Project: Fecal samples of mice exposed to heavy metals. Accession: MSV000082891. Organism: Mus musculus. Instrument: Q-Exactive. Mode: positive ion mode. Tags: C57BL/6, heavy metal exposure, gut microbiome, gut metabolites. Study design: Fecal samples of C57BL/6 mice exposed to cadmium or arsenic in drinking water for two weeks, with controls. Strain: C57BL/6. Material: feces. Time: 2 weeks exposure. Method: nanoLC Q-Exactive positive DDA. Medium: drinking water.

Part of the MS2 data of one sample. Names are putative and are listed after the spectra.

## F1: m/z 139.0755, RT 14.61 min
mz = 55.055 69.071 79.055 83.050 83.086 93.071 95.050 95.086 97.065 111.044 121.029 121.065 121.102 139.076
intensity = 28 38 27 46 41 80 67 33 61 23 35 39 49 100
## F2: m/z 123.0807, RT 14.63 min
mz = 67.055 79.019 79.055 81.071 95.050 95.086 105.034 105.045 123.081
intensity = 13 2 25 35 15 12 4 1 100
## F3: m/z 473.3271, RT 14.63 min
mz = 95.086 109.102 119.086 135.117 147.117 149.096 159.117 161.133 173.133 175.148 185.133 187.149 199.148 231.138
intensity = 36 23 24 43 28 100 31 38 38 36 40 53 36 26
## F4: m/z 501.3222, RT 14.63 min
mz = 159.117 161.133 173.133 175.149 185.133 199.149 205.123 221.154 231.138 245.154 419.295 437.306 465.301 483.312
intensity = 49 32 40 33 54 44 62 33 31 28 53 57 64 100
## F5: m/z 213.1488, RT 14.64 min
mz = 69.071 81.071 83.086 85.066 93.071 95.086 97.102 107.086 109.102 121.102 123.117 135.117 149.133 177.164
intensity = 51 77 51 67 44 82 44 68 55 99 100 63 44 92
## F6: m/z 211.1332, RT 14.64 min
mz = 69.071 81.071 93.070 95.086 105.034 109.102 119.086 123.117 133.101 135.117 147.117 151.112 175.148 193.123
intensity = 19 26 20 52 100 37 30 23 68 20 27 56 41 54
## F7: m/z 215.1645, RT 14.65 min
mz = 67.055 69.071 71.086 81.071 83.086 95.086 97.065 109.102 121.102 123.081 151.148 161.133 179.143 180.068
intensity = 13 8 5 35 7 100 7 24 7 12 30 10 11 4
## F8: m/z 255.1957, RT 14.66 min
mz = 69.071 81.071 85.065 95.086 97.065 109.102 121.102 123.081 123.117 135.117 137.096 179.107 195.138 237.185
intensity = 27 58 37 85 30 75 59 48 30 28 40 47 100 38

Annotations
F1 (139.0755): Composition C8H11O2+; not identified further. (p = 1.00).
Peak formulas, by exact mass: 55.055 = C4H7+ | 69.071 = C5H9+ | 79.055 = C6H7+ | 83.050 = C5H7O+ | 83.086 = C6H11+ | 93.071 = C7H9+ | 95.050 = C6H7O+ | 95.086 = C7H11+ | 97.065 = C6H9O+ | 111.044 = C6H7O2+ | 121.065 = C8H9O+ | 139.076 = C8H11O2+ precursor
F2 (123.0807): Composition C8H11O+; not identified further. (p = 1.00).
Peak formulas, by exact mass: 67.055 = C5H7+ | 79.019 = C5H3O+ | 79.055 = C6H7+ | 81.071 = C6H9+ | 95.050 = C6H7O+ | 95.086 = C7H11+ | 123.081 = C8H11O+ precursor
F3 (473.3271): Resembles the [M+H]+ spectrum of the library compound (C=C(C)C1CCC2(C(=O)O)CCC3(C)C(CCC4C5(C)CCC(=O)C(C)(C)C5C(O)CC43C)C12, m/z 471.3469); the precursor differs by +O -CH2. 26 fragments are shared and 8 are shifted. Ion C29H45O5+, neutral C29H44O5. The scaffold is a hypothesis.
Peak formulas, by exact mass: 95.086 = C7H11+ | 109.102 = C8H13+ | 119.086 = C9H11+ | 135.117 = C10H15+ | 147.117 = C11H15+ | 149.096 = C10H13O+ | 159.117 = C12H15+ | 161.133 = C12H17+ | 173.133 = C13H17+ | 175.148 = C13H19+ | 185.133 = C14H17+ | 187.149 = C14H19+ | 199.148 = C15H19+
F4 (501.3222): Ion C30H45O6+, likely [M+H]+ of C30H44O6; structure open. (p = 0.72).
Peak formulas, by exact mass: 159.117 = C12H15+ | 161.133 = C12H17+ | 173.133 = C13H17+ | 175.149 = C13H19+ | 185.133 = C14H17+ | 199.149 = C15H19+ | 205.123 = C13H17O2+ | 221.154 = C14H21O2+ | 231.138 = C15H19O2+ | 245.154 = C16H21O2+ | 419.295 = C29H39O2+ | 437.306 = C29H41O3+ | 465.301 = C30H41O4+ | 483.312 = C30H43O5+
Possible structures for C30H44O6 [M+H]+ (probability): CC1=C(C)C2C3=CCC4C5(C)CC(O)C(O)C(C)(C(=O)O)C5CCC4(C)C3(C)CCC2C(C(=O)O)C1, p=7% | Diospyric acid a, C=C1CCC2(C(=O)O)CCC3(C)C(=CCC4C5(C)CCC(O)C(C)(C(=O)O)C5CCC43C)C2C1(C)O, p=5% | 3,19-Dihydroxy-6,23-dioxo-12-ursen-28-oic acid, CC1CCC2(C(=O)O)CCC3(C)C(=CCC4C5(C)CCC(O)C(C)(C=O)C5C(=O)CC43C)C2C1(C)O, p=4% | something else, p=84%
F5 (213.1488): Composition C12H21O3+; not identified further.
Peak formulas, by exact mass: 69.071 = C5H9+ | 81.071 = C6H9+ | 83.086 = C6H11+ | 85.066 = C5H9O+ | 93.071 = C7H9+ | 95.086 = C7H11+ | 97.102 = C7H13+ | 107.086 = C8H11+ | 109.102 = C8H13+ | 121.102 = C9H13+ | 123.117 = C9H15+ | 135.117 = C10H15+ | 149.133 = C11H17+
F6 (211.1332): Ion C12H19O3+, likely [M+H]+ of C12H18O3; structure open. (p = 0.80).
Peak formulas, by exact mass: 69.071 = C5H9+ | 81.071 = C6H9+ | 93.070 = C7H9+ | 95.086 = C7H11+ | 105.034 = C7H5O+ | 109.102 = C8H13+ | 119.086 = C9H11+ | 123.117 = C9H15+ | 133.101 = C10H13+ | 135.117 = C10H15+ | 147.117 = C11H15+ | 151.112 = C10H15O+ | 193.123 = C12H17O2+
F7 (215.1645): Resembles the [M+H]+ spectrum of 3-Hydroxydecanoic acid (CCCCCCCC(O)CC(=O)O, m/z 189.1485); the precursor differs by +C2H2. 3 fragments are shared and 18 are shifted. Likely C12H22O3, observed as [M+H]+. Reads as C2H2 more (two carbons and a double bond). The formula is firmer than the structure.
Peak formulas, by exact mass: 67.055 = C5H7+ | 69.071 = C5H9+ | 71.086 = C5H11+ | 81.071 = C6H9+ | 83.086 = C6H11+ | 95.086 = C7H11+ | 97.065 = C6H9O+ | 109.102 = C8H13+ | 121.102 = C9H13+ | 161.133 = C12H17+ | 179.143 = C12H19O+
F8 (255.1957): Ion C15H27O3+, likely [M+H]+ of C15H26O3; structure open.
Peak formulas, by exact mass: 69.071 = C5H9+ | 81.071 = C6H9+ | 85.065 = C5H9O+ | 95.086 = C7H11+ | 97.065 = C6H9O+ | 109.102 = C8H13+ | 121.102 = C9H13+ | 123.081 = C8H11O+ | 123.117 = C9H15+ | 135.117 = C10H15+ | 137.096 = C9H13O+ | 195.138 = C12H19O2+ | 237.185 = C15H25O2+
Possible structures for C15H26O3 [M+H]+ (probability): 6-Acetoxydihydrotheaspirane, CC(=O)OC1(C)CCCC(C)(C)C12CCC(C)O2, p=40% | Phellinulin N, C=C1CCC(O)C(C)(C)C1CCC(C)CC(=O)O, p=3% | something else, p=57%
